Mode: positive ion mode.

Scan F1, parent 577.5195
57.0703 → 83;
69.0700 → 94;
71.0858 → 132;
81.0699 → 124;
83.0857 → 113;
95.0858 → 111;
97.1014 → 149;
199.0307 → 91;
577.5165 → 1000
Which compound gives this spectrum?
The ion is C37H69O4+. Likely class: Glycerolipids.
Assigned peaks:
577.5165 = precursor
97.1014 = C7H13+
95.0858 = C7H11+
83.0857 = C6H11+
81.0699 = C6H9+
71.0858 = C5H11+
69.0700 = C5H9+
57.0703 = C4H9+

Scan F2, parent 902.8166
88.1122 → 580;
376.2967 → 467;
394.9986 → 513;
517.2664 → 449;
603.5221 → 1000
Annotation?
The ion is C57H108NO6+.
Assigned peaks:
603.5221 = C38H69NO4+•
376.2967 = C24H40O3+•

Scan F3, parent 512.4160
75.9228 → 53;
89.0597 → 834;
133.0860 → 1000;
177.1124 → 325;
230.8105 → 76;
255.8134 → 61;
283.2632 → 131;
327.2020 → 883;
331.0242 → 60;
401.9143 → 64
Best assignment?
C26H58NO8+; most likely C26H54O8 as [M+NH4]+. No structure assigned.
Structure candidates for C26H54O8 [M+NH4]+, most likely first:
Dodecylheptaglycol, CCCCCCCCCCCCOCCOCCOCCOCCOCCOCCOCCO, p=30%
CCCCCCCCCCC(C)OCCOCCOCCOCCOCCOCCOCCO (in silico), p=5%
something else, p=65%
Assigned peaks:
327.2020 = C14H31O8+
177.1124 = C8H17O4+
133.0860 = C6H13O3+
89.0597 = C4H9O2+

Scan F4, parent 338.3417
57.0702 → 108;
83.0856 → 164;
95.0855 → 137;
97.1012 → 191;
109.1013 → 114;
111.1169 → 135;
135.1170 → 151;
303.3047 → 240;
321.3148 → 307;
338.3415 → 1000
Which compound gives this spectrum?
Lipid FA 22:1 amide (C22H43NO, [M+H]+), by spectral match. Double-bond position and branching are not determined.
Assigned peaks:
338.3415 = precursor
321.3148 = C22H41O+
303.3047 = C22H39+
135.1170 = C10H15+
111.1169 = C8H15+
109.1013 = C8H13+
97.1012 = C7H13+
95.0855 = C7H11+
83.0856 = C6H11+
57.0702 = C4H9+

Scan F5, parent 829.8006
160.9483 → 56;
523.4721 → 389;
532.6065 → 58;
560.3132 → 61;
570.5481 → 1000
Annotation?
No confident match or formula.

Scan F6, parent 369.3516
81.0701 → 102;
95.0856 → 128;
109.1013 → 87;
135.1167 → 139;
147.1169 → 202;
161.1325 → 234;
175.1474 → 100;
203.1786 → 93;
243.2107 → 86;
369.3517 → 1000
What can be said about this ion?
The ion is C27H45+.
Assigned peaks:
369.3517 = precursor
243.2107 = C18H27+
203.1786 = C15H23+
175.1474 = C13H19+
161.1325 = C12H17+
147.1169 = C11H15+
135.1167 = C10H15+
109.1013 = C8H13+
95.0856 = C7H11+
81.0701 = C6H9+

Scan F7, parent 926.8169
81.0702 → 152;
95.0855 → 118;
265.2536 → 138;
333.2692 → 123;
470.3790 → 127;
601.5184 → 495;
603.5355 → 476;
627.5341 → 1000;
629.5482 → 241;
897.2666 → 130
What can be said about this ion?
triacylglycerol; TG 56:5; C59H104O6; [M+NH4]+. Sum composition; the individual chains are not resolved.
Assigned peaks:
629.5482 = C41H73O4+
627.5341 = C41H71O4+
603.5355 = C39H71O4+
601.5184 = C39H69O4+
470.3790 = C34H48N+
265.2536 = C18H33O+
95.0855 = C7H11+
81.0702 = C6H9+

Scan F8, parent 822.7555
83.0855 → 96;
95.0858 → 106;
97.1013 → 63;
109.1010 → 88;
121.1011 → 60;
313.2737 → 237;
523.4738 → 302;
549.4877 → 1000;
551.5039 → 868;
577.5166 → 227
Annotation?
triacylglycerol; TG 48:1; C51H96O6; [M+NH4]+. Only the total of carbons and double bonds is known.
Assigned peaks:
551.5039 = C35H67O4+
549.4877 = C35H65O4+
523.4738 = C33H63O4+
313.2737 = C19H37O3+
121.1011 = C9H13+
109.1010 = C8H13+
97.1013 = C7H13+
95.0858 = C7H11+
83.0855 = C6H11+

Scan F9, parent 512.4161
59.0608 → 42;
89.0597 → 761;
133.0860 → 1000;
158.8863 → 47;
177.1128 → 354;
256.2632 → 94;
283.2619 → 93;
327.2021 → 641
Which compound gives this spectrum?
C26H58NO8+; most likely C26H54O8 as [M+NH4]+. No structure assigned.
Structure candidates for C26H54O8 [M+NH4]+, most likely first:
Dodecylheptaglycol, CCCCCCCCCCCCOCCOCCOCCOCCOCCOCCOCCO, p=30%
CCCCCCCCCCC(C)OCCOCCOCCOCCOCCOCCOCCO (in silico), p=5%
something else, p=65%
Assigned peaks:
327.2021 = C14H31O8+
256.2632 = C16H34NO+
177.1128 = C8H17O4+
133.0860 = C6H13O3+
89.0597 = C4H9O2+

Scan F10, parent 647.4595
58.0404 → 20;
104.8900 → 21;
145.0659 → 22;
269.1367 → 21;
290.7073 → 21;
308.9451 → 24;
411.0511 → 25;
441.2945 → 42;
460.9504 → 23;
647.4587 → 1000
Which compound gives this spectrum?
Not annotated.

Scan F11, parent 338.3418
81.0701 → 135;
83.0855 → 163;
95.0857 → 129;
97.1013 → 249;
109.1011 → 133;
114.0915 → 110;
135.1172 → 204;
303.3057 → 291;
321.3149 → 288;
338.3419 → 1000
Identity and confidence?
Lipid FA 22:1 amide (C22H43NO, [M+H]+), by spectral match. The chain is known only by its carbons and double bonds.
Assigned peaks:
338.3419 = precursor
321.3149 = C22H41O+
303.3057 = C22H39+
135.1172 = C10H15+
114.0915 = C6H12NO+
109.1011 = C8H13+
97.1013 = C7H13+
95.0857 = C7H11+
83.0855 = C6H11+
81.0701 = C6H9+

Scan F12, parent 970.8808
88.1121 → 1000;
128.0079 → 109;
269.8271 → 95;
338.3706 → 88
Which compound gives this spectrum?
The ion is C62H116NO6+.

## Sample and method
Sample origin: Homo sapiens
MS platform: Thermo Q Exactive Orbitrap
Preparation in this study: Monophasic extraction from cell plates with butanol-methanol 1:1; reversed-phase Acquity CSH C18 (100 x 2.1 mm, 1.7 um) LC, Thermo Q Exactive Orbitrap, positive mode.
Sample: genotype: THEM6 knockout 2 (CRISPR); extract: butanol-methanol 1:1; strain: 22Rv1; material: prostate cancer cells; chromatography: Reversed phase; Acquity CSH C18 (100 x 2.1mm, 1.7um)
Title: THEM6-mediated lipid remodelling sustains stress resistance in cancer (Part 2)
